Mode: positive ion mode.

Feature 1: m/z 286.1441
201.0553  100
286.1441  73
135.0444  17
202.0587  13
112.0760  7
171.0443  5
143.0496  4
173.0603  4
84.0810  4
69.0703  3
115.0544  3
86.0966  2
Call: C17H19NO3, seen as [M+H]+. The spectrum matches Piperine, O=C(C=CC=Cc1ccc2c(c1)OCO2)N1CCCCC1 (MSI level 2). Stereochemistry is not determined. tR 4.6 min.
Assigned peaks: 69.0703 = C5H9+; 84.0810 = C5H10N+ tetrahydropyridinium (piperidine type); 86.0966 = C5H12N+; 112.0760 = C6H10NO+ (C11H10O2 lost); 115.0544 = C9H7+ (C8H13NO3 lost); 135.0444 = C8H7O2+ (C9H13NO lost); 143.0496 = C10H7O+ (C7H13NO2 lost); 171.0443 = C11H7O2+ (C6H13NO lost); 173.0603 = C11H9O2+ (C6H11NO lost); 201.0553 = C12H9O3+ (C5H11N lost); 286.1441 = precursor

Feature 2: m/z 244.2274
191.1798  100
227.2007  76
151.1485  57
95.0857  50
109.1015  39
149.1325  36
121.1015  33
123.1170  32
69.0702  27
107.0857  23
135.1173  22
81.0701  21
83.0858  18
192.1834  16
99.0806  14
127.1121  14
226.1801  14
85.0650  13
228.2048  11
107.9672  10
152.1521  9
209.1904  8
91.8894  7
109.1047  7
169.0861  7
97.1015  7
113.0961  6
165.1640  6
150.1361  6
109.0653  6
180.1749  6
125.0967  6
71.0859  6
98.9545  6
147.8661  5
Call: Ion formula C14H30NO2+; adduct and structure open. Confidence 1.00. tR 4.8 min.
Assigned peaks: 69.0702 = C5H9+ (C9H21NO2 lost); 71.0859 = C5H11+ (C9H19NO2 lost); 81.0701 = C6H9+ (C8H21NO2 lost); 83.0858 = C6H11+ (C8H19NO2 lost); 85.0650 = C5H9O+ (C9H21NO lost); 95.0857 = C7H11+ (C7H19NO2 lost); 97.1015 = C7H13+ (C7H17NO2 lost); 99.0806 = C6H11O+ (C8H19NO lost); 107.0857 = C8H11+ (C6H19NO2 lost); 109.0653 = C7H9O+ (C7H21NO lost); 109.1015 = C8H13+ (C6H17NO2 lost); 113.0961 = C7H13O+ (C7H17NO lost); 121.1015 = C9H13+ (C5H17NO2 lost); 123.1170 = C9H15+ (C5H15NO2 lost); 125.0967 = C8H13O+ (C6H17NO lost); 127.1121 = C8H15O+ (C6H15NO lost); 149.1325 = C11H17+ (C3H13NO2 lost); 151.1485 = C11H19+ (C3H11NO2 lost); 165.1640 = C12H21+ (C2H9NO2 lost); 180.1749 = C12H22N+ (C2H8O2 lost); 191.1798 = C14H23+ (2 H2O + NH3 lost); 209.1904 = C14H25O+ (H2O + NH3 lost); 227.2007 = C14H27O2+ (NH3 lost)

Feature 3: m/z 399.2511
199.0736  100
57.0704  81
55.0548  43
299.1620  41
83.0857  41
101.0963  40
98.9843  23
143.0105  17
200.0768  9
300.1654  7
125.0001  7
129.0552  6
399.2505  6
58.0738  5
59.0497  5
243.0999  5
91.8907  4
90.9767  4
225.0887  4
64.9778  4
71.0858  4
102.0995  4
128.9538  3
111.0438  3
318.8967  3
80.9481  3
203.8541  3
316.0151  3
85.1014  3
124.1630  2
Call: Tri(butoxyethyl)phosphate, CCCCOCCOP(=O)(OCCOCCCC)OCCOCCCC; C18H39O7P, [M+H]+. No standard was run. Confidence 0.96. tR 5.6 min.
Possible structures for C18H39O7P [M+H]+ (probability): Tri(butoxyethyl)phosphate, CCCCOCCOP(=O)(OCCOCCCC)OCCOCCCC (0.96); not listed (0.04)
Assigned peaks: 55.0548 = C4H7+; 57.0704 = C4H9+; 59.0497 = C3H7O+; 83.0857 = C6H11+; 98.9843 = H4O4P+; 101.0963 = C6H13O+; 125.0001 = C2H6O4P+; 129.0552 = C6H9O3+; 143.0105 = C2H8O5P+; 199.0736 = C6H16O5P+; 243.0999 = C8H20O6P+ (C10H20O lost); 299.1620 = C12H28O6P+ (C6H12O lost); 399.2505 = precursor

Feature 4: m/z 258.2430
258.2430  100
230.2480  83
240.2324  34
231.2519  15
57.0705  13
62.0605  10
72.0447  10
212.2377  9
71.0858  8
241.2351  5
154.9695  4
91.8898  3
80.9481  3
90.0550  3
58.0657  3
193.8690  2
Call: C15H32NO2+; most likely C15H31NO2 as [M+H]+. No structure assigned. Confidence 0.93. tR 5.4 min.
Possible structures for C15H31NO2 [M+H]+ (probability): CCCCCCCCCCCCN(C=O)CCO (in silico) (0.20); not listed (0.80)
Assigned peaks: 57.0705 = C4H9+; 62.0605 = C2H8NO+ (C13H24O lost); 71.0858 = C5H11+ (C10H21NO2 lost); 72.0447 = C3H6NO+ (C12H26O lost); 212.2377 = C14H30N+ (CH2O2 lost); 230.2480 = C14H32NO+ (CO lost); 240.2324 = C15H30NO+ (H2O lost); 258.2430 = precursor

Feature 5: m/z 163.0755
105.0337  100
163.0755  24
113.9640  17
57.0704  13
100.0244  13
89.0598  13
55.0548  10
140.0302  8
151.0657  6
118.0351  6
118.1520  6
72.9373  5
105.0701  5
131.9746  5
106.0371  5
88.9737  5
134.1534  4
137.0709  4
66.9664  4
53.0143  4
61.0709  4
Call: Ion formula C10H11O2+; adduct and structure open. Confidence 0.98. tR 5.6 min.
Possible structures for C10H10O2 [M+H]+ (probability): Allyl benzoate, C=CCOC(=O)c1ccccc1 (0.30); Benzoylacetone, CC(=O)CC(=O)c1ccccc1 (0.04); not listed (0.66)
Assigned peaks: 55.0548 = C4H7+ (C6H4O2 lost); 105.0337 = C7H5O+ (C3H6O lost); 105.0701 = C8H9+ (C2H2O2 lost); 163.0755 = precursor

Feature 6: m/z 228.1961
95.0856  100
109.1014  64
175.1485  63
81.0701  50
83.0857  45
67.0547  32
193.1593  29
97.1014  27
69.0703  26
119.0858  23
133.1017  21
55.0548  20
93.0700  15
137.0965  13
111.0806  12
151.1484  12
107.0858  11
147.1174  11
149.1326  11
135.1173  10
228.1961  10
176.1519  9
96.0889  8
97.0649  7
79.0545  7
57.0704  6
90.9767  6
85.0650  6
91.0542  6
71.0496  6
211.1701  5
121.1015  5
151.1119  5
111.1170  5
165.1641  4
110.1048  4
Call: Ion formula C13H26NO2+; adduct and structure open. Confidence 1.00. tR 4.6 min.
Assigned peaks: 55.0548 = C4H7+ (C9H19NO2 lost); 57.0704 = C4H9+ (C9H17NO2 lost); 67.0547 = C5H7+ (C8H19NO2 lost); 69.0703 = C5H9+ (C8H17NO2 lost); 71.0496 = C4H7O+ (C9H19NO lost); 79.0545 = C6H7+ (C7H19NO2 lost); 81.0701 = C6H9+ (C7H17NO2 lost); 83.0857 = C6H11+ (C7H15NO2 lost); 85.0650 = C5H9O+ (C8H17NO lost); 91.0542 = C7H7+ (C6H19NO2 lost); 93.0700 = C7H9+ (C6H17NO2 lost); 95.0856 = C7H11+ (C6H15NO2 lost); 97.0649 = C6H9O+ (C7H17NO lost); 97.1014 = C7H13+ (C6H13NO2 lost); 107.0858 = C8H11+ (C5H15NO2 lost); 109.1014 = C8H13+ (C5H13NO2 lost); 111.0806 = C7H11O+ (C6H15NO lost); 111.1170 = C8H15+ (C5H11NO2 lost); 119.0858 = C9H11+ (C4H15NO2 lost); 121.1015 = C9H13+ (C4H13NO2 lost); 133.1017 = C10H13+ (C3H13NO2 lost); 135.1173 = C10H15+ (C3H11NO2 lost); 147.1174 = C11H15+ (C2H11NO2 lost); 149.1326 = C11H17+ (C2H9NO2 lost); 151.1119 = C10H15O+ (C3H11NO lost); 151.1484 = C11H19+ (C2H7NO2 lost); 165.1641 = C12H21+ (CH5NO2 lost); 175.1485 = C13H19+ (2 H2O + NH3 lost); 193.1593 = C13H21O+ (H2O + NH3 lost); 211.1701 = C13H23O2+ (NH3 lost); 228.1961 = precursor

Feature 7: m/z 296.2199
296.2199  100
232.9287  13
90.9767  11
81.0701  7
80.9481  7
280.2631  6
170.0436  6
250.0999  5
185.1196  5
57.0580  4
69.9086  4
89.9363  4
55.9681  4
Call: Unassigned. tR 4.6 min.

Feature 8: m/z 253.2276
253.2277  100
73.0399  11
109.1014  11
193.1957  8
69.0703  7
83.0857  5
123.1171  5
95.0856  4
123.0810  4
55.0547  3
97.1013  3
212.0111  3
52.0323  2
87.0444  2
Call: Ion formula C15H29N2O+; adduct and structure open. Confidence 0.97. tR 4.9 min.
Assigned peaks: 55.0547 = C4H7+ (C11H22N2O lost); 69.0703 = C5H9+ (C10H20N2O lost); 73.0399 = C2H5N2O+ (C13H24 lost); 83.0857 = C6H11+ (C9H18N2O lost); 95.0856 = C7H11+ (C8H18N2O lost); 97.1013 = C7H13+ (C8H16N2O lost); 109.1014 = C8H13+ (C7H16N2O lost); 123.0810 = C8H11O+ (C7H18N2 lost); 123.1171 = C9H15+ (C6H14N2O lost); 193.1957 = C14H25+ (CH4N2O lost); 253.2277 = precursor
